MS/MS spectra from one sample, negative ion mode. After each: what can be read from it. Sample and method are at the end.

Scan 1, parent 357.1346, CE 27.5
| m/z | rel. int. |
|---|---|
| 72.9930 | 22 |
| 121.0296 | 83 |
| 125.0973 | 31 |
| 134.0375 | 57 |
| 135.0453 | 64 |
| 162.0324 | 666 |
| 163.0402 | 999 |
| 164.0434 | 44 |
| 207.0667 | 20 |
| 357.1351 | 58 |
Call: Composition C20H21O6-; not identified further. Confidence 1.00.
Fragment ions: 121.0296 C7H5O2-; 135.0453 C8H7O2-; 162.0324 C9H6O3-•; 163.0402 C9H7O3-; 357.1351 precursor

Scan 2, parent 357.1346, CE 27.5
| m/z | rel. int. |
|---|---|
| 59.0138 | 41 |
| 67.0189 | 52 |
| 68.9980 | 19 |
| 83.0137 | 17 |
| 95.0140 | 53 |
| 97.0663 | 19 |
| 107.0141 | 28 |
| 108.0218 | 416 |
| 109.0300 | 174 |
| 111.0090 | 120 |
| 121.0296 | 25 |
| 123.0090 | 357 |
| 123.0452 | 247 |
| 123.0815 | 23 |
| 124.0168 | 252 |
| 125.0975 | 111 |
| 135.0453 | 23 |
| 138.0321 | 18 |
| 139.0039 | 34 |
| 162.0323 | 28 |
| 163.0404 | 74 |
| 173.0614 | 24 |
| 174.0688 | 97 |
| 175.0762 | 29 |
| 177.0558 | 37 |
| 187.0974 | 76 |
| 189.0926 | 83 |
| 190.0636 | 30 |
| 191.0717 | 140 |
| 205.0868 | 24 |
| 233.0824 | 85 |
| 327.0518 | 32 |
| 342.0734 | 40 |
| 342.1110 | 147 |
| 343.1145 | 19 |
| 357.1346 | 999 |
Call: Composition C20H21O6-; not identified further. Confidence 1.00.
Fragment ions: 59.0138 C2H3O2-; 67.0189 C4H3O-; 68.9980 C3HO2-; 83.0137 C4H3O2-; 95.0140 C5H3O2-; 97.0663 C6H9O-; 108.0218 C6H4O2-•; 109.0300 C6H5O2-; 111.0090 C5H3O3-; 121.0296 C7H5O2-; 123.0452 C7H7O2-; 123.0815 C8H11O-; 124.0168 C6H4O3-•; 125.0975 C8H13O-; 135.0453 C8H7O2-; 163.0404 C9H7O3-; 173.0614 C11H9O2-; 174.0688 C11H10O2-•; 175.0762 C11H11O2-; 177.0558 C10H9O3-; 187.0974 C9H15O4-; 189.0926 C12H13O2-; 191.0717 C11H11O3-; 205.0868 C12H13O3-; 233.0824 C13H13O4-; 342.1110 C19H18O6-•; 357.1346 precursor

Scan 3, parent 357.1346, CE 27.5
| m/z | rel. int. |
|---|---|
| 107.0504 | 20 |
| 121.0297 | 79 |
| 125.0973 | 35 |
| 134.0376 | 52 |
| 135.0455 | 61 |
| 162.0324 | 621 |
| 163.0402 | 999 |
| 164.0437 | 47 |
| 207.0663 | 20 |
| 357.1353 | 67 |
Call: Composition C20H21O6-; not identified further. Confidence 1.00.
Fragment ions: 121.0297 C7H5O2-; 135.0455 C8H7O2-; 162.0324 C9H6O3-•; 163.0402 C9H7O3-; 357.1353 precursor

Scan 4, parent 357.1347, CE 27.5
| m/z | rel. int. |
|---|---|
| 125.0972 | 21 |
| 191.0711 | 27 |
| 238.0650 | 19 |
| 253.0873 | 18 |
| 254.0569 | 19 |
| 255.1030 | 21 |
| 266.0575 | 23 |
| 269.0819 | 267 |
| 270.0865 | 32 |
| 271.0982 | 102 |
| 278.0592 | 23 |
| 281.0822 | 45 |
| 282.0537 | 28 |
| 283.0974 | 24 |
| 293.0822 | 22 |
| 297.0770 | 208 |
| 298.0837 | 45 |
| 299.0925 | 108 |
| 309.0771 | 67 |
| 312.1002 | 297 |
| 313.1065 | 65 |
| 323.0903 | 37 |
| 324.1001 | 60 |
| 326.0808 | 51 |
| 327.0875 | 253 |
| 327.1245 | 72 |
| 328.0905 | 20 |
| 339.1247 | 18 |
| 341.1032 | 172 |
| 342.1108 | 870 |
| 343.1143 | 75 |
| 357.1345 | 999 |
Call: Composition C20H21O6-; not identified further. Confidence 1.00.
Fragment ions: 269.0819 C16H13O4-; 271.0982 C16H15O4-; 281.0822 C17H13O4-; 297.0770 C17H13O5-; 299.0925 C17H15O5-; 309.0771 C18H13O5-; 312.1002 C18H16O5-•; 327.0875 C18H15O6-; 327.1245 C19H19O5-; 341.1032 C19H17O6-; 342.1108 C19H18O6-•; 357.1345 precursor

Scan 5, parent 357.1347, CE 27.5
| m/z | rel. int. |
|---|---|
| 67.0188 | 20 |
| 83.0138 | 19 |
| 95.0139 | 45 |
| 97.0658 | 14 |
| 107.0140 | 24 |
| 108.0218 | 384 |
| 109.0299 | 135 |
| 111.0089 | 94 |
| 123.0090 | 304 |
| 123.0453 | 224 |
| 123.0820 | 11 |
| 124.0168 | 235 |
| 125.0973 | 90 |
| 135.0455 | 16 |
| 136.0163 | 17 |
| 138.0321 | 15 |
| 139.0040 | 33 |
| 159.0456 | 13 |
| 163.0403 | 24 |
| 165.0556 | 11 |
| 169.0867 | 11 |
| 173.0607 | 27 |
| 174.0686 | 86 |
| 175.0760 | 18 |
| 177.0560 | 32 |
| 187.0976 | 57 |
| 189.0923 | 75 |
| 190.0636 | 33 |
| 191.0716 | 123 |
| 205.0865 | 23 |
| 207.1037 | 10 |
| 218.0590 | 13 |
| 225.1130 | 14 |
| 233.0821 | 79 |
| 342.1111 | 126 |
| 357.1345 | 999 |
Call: Composition C20H21O6-; not identified further. Confidence 1.00.
Fragment ions: 67.0188 C4H3O-; 83.0138 C4H3O2-; 95.0139 C5H3O2-; 108.0218 C6H4O2-•; 109.0299 C6H5O2-; 111.0089 C5H3O3-; 123.0453 C7H7O2-; 124.0168 C6H4O3-•; 125.0973 C8H13O-; 135.0455 C8H7O2-; 163.0403 C9H7O3-; 173.0607 C11H9O2-; 174.0686 C11H10O2-•; 175.0760 C11H11O2-; 177.0560 C10H9O3-; 187.0976 C9H15O4-; 189.0923 C12H13O2-; 191.0716 C11H11O3-; 205.0865 C12H13O3-; 233.0821 C13H13O4-; 342.1111 C19H18O6-•; 357.1345 precursor

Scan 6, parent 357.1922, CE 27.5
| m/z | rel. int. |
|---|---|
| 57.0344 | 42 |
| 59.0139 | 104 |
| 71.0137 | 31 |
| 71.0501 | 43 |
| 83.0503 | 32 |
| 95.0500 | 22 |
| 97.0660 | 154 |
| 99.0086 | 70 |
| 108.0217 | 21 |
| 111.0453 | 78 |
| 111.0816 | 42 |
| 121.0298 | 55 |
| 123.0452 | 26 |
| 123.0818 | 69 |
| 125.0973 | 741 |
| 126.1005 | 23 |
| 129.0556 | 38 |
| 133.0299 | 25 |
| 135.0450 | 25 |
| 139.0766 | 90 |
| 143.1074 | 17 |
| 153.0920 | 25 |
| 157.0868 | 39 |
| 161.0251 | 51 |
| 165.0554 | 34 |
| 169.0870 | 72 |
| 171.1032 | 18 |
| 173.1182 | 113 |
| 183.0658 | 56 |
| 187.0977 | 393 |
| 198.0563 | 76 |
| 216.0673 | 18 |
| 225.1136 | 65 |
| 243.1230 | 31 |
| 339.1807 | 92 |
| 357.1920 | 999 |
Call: Likely formula C18H30O7 ([M-H]-, ion C18H29O7-). Confidence 0.99.
Fragment ions: 57.0344 C3H5O-; 59.0139 C2H3O2-; 71.0137 C3H3O2-; 71.0501 C4H7O-; 83.0503 C5H7O-; 97.0660 C6H9O-; 99.0086 C4H3O3-; 111.0453 C6H7O2-; 111.0816 C7H11O-; 121.0298 C7H5O2-; 123.0818 C8H11O-; 125.0973 C8H13O-; 129.0556 C6H9O3-; 139.0766 C8H11O2-; 157.0868 C8H13O3-; 161.0251 C9H5O3-; 165.0554 C9H9O3-; 169.0870 C9H13O3-; 173.1182 C9H17O3-; 183.0658 C9H11O4-; 187.0977 C9H15O4-; 225.1136 C12H17O4-; 339.1807 C18H27O6-; 357.1920 precursor
Structure candidates for C18H30O7 [M-H]-, most likely first: 9-[(8-carboxyoctanoyl)oxy]-9-oxononanoic acid, O=C(O)CCCCCCCC(=O)OC(=O)CCCCCCCC(=O)O, p=0.18; something else, p=0.82

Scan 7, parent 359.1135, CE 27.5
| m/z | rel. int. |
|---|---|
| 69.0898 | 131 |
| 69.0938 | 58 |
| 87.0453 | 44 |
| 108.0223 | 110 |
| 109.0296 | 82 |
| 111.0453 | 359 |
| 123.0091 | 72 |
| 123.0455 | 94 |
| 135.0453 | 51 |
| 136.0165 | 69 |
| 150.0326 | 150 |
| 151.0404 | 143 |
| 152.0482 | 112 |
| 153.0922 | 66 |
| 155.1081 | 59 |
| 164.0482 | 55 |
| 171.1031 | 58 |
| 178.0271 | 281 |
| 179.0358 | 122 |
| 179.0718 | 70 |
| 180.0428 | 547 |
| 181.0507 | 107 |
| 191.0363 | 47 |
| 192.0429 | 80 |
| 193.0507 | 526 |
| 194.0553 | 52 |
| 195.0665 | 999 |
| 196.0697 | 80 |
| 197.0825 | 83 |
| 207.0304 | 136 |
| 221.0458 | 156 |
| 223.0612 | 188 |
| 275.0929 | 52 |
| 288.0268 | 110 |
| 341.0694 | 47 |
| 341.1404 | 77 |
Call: Likely formula C19H20O7 ([M-H]-, ion C19H19O7-). Confidence 0.98.
Fragment ions: 87.0453 C4H7O2-; 108.0223 C6H4O2-•; 109.0296 C6H5O2-; 111.0453 C6H7O2-; 123.0455 C7H7O2-; 135.0453 C8H7O2-; 150.0326 C8H6O3-•; 151.0404 C8H7O3-; 152.0482 C8H8O3-•; 153.0922 C9H13O2-; 178.0271 C9H6O4-•; 179.0358 C9H7O4-; 179.0718 C10H11O3-; 180.0428 C9H8O4-•; 181.0507 C9H9O4-; 193.0507 C10H9O4-; 195.0665 C10H11O4-; 197.0825 C10H13O4-; 207.0304 C10H7O5-; 221.0458 C11H9O5-; 223.0612 C11H11O5-; 275.0929 C15H15O5-
Structure candidates for C19H20O7 [M-H]-, most likely first: COc1ccc(C2Oc3c(C)c(OC)c(C)c(O)c3C(=O)C2O)cc1O, p=0.10; COc1cc(C2Oc3c(C)c(OC)c(C)c(O)c3C(=O)C2O)ccc1O (in silico), p=0.05; something else, p=0.85

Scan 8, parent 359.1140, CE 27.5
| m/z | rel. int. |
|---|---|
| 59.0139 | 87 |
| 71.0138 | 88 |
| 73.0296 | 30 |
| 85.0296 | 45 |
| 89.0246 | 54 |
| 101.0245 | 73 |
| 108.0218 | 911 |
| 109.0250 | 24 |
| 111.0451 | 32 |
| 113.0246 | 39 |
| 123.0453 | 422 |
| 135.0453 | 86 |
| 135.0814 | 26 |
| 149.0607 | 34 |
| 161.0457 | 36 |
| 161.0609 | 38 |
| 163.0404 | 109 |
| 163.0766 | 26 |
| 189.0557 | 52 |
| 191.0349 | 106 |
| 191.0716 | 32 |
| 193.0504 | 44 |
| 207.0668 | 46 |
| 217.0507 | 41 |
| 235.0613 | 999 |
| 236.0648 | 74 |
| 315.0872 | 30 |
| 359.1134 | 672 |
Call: Composition C19H19O7-; not identified further. Confidence 0.96.
Fragment ions: 59.0139 C2H3O2-; 71.0138 C3H3O2-; 85.0296 C4H5O2-; 89.0246 C3H5O3-; 101.0245 C4H5O3-; 108.0218 C6H4O2-•; 123.0453 C7H7O2-; 135.0453 C8H7O2-; 163.0404 C9H7O3-; 189.0557 C11H9O3-; 191.0349 C10H7O4-; 193.0504 C10H9O4-; 207.0668 C11H11O4-; 217.0507 C12H9O4-; 235.0613 C12H11O5-; 359.1134 precursor

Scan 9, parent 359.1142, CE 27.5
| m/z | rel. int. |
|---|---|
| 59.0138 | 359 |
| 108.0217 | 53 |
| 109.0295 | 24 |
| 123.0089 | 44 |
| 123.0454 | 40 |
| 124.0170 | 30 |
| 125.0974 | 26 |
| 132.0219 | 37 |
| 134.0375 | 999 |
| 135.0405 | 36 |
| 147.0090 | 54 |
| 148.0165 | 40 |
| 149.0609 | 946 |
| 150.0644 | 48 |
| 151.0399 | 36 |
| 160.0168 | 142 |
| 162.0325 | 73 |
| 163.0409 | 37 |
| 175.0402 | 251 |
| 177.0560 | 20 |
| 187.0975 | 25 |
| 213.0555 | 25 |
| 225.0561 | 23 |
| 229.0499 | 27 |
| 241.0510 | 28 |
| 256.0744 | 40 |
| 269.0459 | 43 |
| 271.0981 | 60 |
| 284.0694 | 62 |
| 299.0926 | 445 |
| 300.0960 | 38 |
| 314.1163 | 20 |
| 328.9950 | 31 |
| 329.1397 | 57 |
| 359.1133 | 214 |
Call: Composition C19H19O7-; not identified further. Confidence 0.97.
Fragment ions: 59.0138 C2H3O2-; 123.0454 C7H7O2-; 134.0375 C8H6O2-•; 149.0609 C9H9O2-; 175.0402 C10H7O3-; 269.0459 C15H9O5-; 271.0981 C16H15O4-; 299.0926 C17H15O5-; 359.1133 precursor

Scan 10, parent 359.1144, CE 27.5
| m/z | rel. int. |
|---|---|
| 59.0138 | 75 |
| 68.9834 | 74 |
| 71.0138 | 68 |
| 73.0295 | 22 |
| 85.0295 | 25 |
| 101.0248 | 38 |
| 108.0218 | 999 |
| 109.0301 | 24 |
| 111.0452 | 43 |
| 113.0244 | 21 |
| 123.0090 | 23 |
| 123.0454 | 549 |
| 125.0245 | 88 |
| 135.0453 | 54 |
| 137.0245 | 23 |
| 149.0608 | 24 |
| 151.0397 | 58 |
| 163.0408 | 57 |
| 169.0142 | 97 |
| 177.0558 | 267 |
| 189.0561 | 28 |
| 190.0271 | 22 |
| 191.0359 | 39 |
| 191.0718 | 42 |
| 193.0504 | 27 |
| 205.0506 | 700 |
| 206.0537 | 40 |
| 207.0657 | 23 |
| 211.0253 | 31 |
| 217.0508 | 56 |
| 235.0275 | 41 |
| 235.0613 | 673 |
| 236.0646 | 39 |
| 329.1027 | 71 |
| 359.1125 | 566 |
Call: Composition C19H19O7-; not identified further. Confidence 0.96.
Fragment ions: 59.0138 C2H3O2-; 71.0138 C3H3O2-; 108.0218 C6H4O2-•; 111.0452 C6H7O2-; 123.0454 C7H7O2-; 125.0245 C6H5O3-; 135.0453 C8H7O2-; 151.0397 C8H7O3-; 163.0408 C9H7O3-; 169.0142 C7H5O5-; 177.0558 C10H9O3-; 191.0718 C11H11O3-; 205.0506 C11H9O4-; 217.0508 C12H9O4-; 235.0613 C12H11O5-; 329.1027 C18H17O6-; 359.1125 precursor

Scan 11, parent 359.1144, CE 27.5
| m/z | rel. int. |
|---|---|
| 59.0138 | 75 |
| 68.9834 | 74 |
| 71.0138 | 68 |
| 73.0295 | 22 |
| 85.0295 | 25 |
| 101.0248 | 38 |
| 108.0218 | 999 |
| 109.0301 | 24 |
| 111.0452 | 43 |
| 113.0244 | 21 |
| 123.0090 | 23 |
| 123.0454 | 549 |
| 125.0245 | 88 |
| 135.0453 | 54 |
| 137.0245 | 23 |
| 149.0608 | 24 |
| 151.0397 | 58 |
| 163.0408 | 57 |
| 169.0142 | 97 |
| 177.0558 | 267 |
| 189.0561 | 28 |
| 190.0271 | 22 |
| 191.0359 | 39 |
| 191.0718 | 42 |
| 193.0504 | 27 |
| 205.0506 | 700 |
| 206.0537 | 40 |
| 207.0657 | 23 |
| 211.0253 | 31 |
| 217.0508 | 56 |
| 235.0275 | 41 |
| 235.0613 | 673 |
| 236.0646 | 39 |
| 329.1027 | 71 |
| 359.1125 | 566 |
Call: Composition C19H19O7-; not identified further. Confidence 0.96.
Fragment ions: 59.0138 C2H3O2-; 71.0138 C3H3O2-; 108.0218 C6H4O2-•; 111.0452 C6H7O2-; 123.0454 C7H7O2-; 125.0245 C6H5O3-; 135.0453 C8H7O2-; 151.0397 C8H7O3-; 163.0408 C9H7O3-; 169.0142 C7H5O5-; 177.0558 C10H9O3-; 191.0718 C11H11O3-; 205.0506 C11H9O4-; 217.0508 C12H9O4-; 235.0613 C12H11O5-; 329.1027 C18H17O6-; 359.1125 precursor

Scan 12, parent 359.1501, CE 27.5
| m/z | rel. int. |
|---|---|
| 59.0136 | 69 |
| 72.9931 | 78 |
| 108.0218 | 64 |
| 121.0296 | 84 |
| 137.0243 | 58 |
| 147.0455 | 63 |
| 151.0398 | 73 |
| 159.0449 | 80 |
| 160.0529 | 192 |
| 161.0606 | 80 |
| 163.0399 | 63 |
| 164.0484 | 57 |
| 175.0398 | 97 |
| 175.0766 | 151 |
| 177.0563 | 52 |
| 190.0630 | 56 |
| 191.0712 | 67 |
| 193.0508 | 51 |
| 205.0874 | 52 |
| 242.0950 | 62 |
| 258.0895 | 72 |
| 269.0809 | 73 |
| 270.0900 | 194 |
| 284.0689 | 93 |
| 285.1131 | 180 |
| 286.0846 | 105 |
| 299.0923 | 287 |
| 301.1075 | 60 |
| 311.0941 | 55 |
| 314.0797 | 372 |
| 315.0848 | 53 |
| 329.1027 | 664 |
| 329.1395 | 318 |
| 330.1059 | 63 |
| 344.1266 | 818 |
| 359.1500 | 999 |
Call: Composition C20H23O6-; not identified further. Confidence 1.00.
Fragment ions: 59.0136 C2H3O2-; 72.9931 C2HO3-; 121.0296 C7H5O2-; 137.0243 C7H5O3-; 147.0455 C9H7O2-; 151.0398 C8H7O3-; 159.0449 C10H7O2-; 160.0529 C10H8O2-•; 161.0606 C10H9O2-; 163.0399 C9H7O3-; 175.0398 C10H7O3-; 175.0766 C11H11O2-; 177.0563 C10H9O3-; 191.0712 C11H11O3-; 193.0508 C10H9O4-; 205.0874 C12H13O3-; 270.0900 C16H14O4-•; 284.0689 C16H12O5-•; 285.1131 C17H17O4-; 286.0846 C16H14O5-•; 299.0923 C17H15O5-; 301.1075 C17H17O5-; 329.1027 C18H17O6-; 329.1395 C19H21O5-; 344.1266 C19H20O6-•; 359.1500 precursor

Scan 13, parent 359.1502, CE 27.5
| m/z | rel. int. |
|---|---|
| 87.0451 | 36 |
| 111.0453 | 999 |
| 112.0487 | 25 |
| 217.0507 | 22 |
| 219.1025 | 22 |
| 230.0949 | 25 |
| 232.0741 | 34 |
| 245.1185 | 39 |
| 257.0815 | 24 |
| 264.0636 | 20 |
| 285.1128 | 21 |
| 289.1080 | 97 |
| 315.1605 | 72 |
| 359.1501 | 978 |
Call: Composition C20H23O6-; not identified further. Confidence 1.00.
Fragment ions: 111.0453 C6H7O2-; 289.1080 C16H17O5-; 315.1605 C19H23O4-; 359.1501 precursor

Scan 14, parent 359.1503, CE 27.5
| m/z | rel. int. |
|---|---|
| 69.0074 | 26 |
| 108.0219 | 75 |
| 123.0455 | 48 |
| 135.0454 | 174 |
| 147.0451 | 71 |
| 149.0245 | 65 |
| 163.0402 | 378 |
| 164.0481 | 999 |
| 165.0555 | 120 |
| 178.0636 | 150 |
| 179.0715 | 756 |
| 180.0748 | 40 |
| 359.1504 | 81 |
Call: Level 3: related to the [M-H]- ion of Hexahydrocurcumin, COc1cc(CCC(=O)CC(O)CCc2ccc(O)c(OC)c2)ccc1O, with -CH2 (-14.0157 Da). That gives C20H24O6 ([M-H]-). Probably one CH2 fewer (demethylated form or lower homolog); the site is not known. Treat the relationship as a lead only.
Fragment ions: 123.0455 C7H7O2-; 135.0454 C8H7O2-; 149.0245 C8H5O3-; 163.0402 C9H7O3-; 164.0481 C9H8O3-•; 165.0555 C9H9O3-; 178.0636 C10H10O3-•; 179.0715 C10H11O3-; 359.1504 precursor

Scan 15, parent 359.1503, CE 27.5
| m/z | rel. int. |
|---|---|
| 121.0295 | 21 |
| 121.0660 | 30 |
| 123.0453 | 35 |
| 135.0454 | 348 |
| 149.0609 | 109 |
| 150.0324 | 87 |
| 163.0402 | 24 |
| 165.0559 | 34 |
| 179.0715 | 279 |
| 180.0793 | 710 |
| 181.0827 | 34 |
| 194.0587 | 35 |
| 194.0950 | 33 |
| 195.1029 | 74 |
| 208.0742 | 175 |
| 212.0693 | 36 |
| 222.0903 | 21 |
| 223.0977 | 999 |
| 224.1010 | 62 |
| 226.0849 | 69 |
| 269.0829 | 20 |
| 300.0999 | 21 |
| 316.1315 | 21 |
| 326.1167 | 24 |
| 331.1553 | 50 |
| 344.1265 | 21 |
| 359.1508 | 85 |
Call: Composition C20H23O6-; not identified further. Confidence 1.00.
Fragment ions: 135.0454 C8H7O2-; 149.0609 C9H9O2-; 179.0715 C10H11O3-; 180.0793 C10H12O3-•; 195.1029 C11H15O3-; 208.0742 C11H12O4-•; 223.0977 C12H15O4-; 331.1553 C19H23O5-; 359.1508 precursor

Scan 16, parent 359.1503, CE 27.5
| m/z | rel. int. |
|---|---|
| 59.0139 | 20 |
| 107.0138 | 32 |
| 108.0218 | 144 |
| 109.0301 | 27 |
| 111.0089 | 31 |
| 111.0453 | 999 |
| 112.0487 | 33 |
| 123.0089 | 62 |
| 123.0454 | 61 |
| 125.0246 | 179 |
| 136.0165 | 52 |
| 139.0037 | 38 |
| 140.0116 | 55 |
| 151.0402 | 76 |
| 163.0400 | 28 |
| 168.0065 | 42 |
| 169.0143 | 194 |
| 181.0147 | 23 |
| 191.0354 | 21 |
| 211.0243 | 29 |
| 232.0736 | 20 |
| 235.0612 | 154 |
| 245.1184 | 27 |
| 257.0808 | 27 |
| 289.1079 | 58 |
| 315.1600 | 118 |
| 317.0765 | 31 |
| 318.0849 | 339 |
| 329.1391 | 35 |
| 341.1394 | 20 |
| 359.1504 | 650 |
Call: Composition C20H23O6-; not identified further. Confidence 1.00.
Fragment ions: 108.0218 C6H4O2-•; 111.0453 C6H7O2-; 123.0454 C7H7O2-; 125.0246 C6H5O3-; 151.0402 C8H7O3-; 169.0143 C7H5O5-; 235.0612 C12H11O5-; 289.1079 C16H17O5-; 315.1600 C19H23O4-; 359.1504 precursor

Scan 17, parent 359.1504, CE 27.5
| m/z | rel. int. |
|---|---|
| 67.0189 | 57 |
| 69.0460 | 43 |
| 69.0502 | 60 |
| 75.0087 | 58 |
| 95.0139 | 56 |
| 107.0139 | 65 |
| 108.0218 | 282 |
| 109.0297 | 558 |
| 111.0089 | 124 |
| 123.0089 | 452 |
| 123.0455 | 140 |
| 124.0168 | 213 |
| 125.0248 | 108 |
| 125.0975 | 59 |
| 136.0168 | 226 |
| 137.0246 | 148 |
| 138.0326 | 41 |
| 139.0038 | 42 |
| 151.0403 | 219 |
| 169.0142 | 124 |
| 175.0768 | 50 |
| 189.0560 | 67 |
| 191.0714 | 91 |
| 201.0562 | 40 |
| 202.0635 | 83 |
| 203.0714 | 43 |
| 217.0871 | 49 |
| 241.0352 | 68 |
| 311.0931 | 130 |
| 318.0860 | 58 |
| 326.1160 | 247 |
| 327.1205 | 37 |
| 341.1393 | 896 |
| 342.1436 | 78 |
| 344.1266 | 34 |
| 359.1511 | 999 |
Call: Composition C20H23O6-; not identified further. Confidence 1.00.
Fragment ions: 67.0189 C4H3O-; 75.0087 C2H3O3-; 95.0139 C5H3O2-; 108.0218 C6H4O2-•; 109.0297 C6H5O2-; 111.0089 C5H3O3-; 123.0455 C7H7O2-; 124.0168 C6H4O3-•; 125.0248 C6H5O3-; 125.0975 C8H13O-; 136.0168 C7H4O3-•; 137.0246 C7H5O3-; 151.0403 C8H7O3-; 169.0142 C7H5O5-; 175.0768 C11H11O2-; 189.0560 C11H9O3-; 191.0714 C11H11O3-; 201.0562 C12H9O3-; 203.0714 C12H11O3-; 217.0871 C13H13O3-; 311.0931 C18H15O5-; 326.1160 C19H18O5-•; 341.1393 C20H21O5-; 359.1511 precursor

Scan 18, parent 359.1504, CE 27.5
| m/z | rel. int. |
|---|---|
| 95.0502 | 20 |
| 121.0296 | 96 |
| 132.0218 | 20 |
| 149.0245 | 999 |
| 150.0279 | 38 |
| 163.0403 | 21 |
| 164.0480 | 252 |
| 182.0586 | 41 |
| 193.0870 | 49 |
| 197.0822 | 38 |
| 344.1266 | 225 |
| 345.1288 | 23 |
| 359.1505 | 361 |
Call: Composition C20H23O6-; not identified further. Confidence 1.00.
Fragment ions: 121.0296 C7H5O2-; 149.0245 C8H5O3-; 164.0480 C9H8O3-•; 193.0870 C11H13O3-; 344.1266 C19H20O6-•; 359.1505 precursor

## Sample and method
Species named by the depositors: Callistemon rigidus
Acquired on: Q Exactive
Data set: Reference metabolome of Callistemon rigidus, several tissues, redundant spectra removed
